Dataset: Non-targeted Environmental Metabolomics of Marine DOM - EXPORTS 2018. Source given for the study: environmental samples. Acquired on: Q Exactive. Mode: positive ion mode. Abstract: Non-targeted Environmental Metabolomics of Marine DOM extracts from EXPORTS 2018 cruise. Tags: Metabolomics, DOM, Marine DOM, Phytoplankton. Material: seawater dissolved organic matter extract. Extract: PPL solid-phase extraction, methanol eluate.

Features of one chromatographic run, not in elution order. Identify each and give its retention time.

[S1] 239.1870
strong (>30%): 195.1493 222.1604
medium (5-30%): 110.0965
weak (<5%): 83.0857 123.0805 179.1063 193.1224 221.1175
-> Best ion formula, uncertain: C12H23N4O+. Confidence 0.84. Elutes at 354 s.

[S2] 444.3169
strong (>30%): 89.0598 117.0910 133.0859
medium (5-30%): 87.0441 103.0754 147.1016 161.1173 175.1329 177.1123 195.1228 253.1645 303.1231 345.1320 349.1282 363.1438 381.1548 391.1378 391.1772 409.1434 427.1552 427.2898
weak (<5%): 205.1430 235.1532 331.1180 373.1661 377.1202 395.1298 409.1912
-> Ion C20H46NO9+, likely [M+NH4]+ of C20H42O9; structure open. Class: Organooxygen compounds. Confidence 0.98. Elutes at 330 s.

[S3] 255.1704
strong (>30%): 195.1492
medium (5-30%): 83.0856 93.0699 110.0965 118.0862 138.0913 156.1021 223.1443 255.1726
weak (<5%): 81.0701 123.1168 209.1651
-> Ion C13H23N2O3+, likely [M+H]+ of C13H22N2O3; structure open. Confidence 0.96. Elutes at 359 s.

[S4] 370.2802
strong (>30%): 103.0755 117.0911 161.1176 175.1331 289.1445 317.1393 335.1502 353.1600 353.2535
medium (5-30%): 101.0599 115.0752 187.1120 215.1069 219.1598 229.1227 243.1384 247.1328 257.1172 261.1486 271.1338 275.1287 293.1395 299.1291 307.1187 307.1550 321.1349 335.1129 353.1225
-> Ion C17H40NO7+, likely [M+NH4]+ of C17H36O7; structure open. Confidence 0.93. Elutes at 341 s.

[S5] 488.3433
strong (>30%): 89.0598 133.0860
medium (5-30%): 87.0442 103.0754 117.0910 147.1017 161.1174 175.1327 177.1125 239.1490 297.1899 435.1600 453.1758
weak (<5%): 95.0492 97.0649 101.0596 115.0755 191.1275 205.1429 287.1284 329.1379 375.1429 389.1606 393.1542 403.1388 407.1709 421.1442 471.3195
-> Ion C22H50NO10+, likely [M+NH4]+ of C22H46O10; structure open. Confidence 0.96. Elutes at 340 s.
Structure candidates for C22H46O10 [M+NH4]+, most likely first: CC(CO)OCC(C)OCC(C)OCC(C)OCCOCCOCCOCCOCCO (in silico) 16%; CC(O)COC(C)COC(C)COC(C)COCCOCCOCCOCCOCCO (in silico) 3%; not listed 81%

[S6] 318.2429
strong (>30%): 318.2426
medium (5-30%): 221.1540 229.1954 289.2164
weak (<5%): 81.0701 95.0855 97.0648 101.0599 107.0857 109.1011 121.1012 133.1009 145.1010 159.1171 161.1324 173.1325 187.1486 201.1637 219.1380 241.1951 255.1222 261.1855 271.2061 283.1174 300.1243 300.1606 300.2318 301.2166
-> Ion C20H32NO2+, likely [M+H]+ of C20H31NO2; structure open. Confidence 0.80. Elutes at 325 s.

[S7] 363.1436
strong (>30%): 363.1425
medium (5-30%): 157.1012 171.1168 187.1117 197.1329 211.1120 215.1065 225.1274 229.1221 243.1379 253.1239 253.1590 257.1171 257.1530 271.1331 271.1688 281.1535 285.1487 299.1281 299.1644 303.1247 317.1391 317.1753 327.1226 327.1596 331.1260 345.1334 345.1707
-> Ion C19H23O7+, likely [M+H]+ of C19H22O7; structure open. Confidence 0.91. Elutes at 334 s.

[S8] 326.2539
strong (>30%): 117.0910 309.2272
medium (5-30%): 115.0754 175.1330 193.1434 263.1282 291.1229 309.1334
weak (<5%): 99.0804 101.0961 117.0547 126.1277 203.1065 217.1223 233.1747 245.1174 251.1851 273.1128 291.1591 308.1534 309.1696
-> Ion C15H36NO6+, likely [M+NH4]+ of C15H32O6; structure open. Confidence 1.00. Elutes at 327 s.

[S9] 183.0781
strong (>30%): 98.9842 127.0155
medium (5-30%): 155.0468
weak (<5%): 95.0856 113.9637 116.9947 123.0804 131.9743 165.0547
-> [M+H]+ of C6H15O4P: Triethyl phosphate, CCOP(=O)(OCC)OCC. Confidence 0.98. Elutes at 323 s.
Structure candidates for C6H15O4P [M+H]+, most likely first: Triethyl phosphate, CCOP(=O)(OCC)OCC 98%; not listed 2%

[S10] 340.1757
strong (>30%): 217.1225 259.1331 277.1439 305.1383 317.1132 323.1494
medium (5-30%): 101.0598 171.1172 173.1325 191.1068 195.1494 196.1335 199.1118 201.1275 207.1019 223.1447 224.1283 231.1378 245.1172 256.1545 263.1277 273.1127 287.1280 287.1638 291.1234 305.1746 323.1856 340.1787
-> Composition C17H26NO6+; not identified further. Confidence 1.00. Elutes at 377 s.
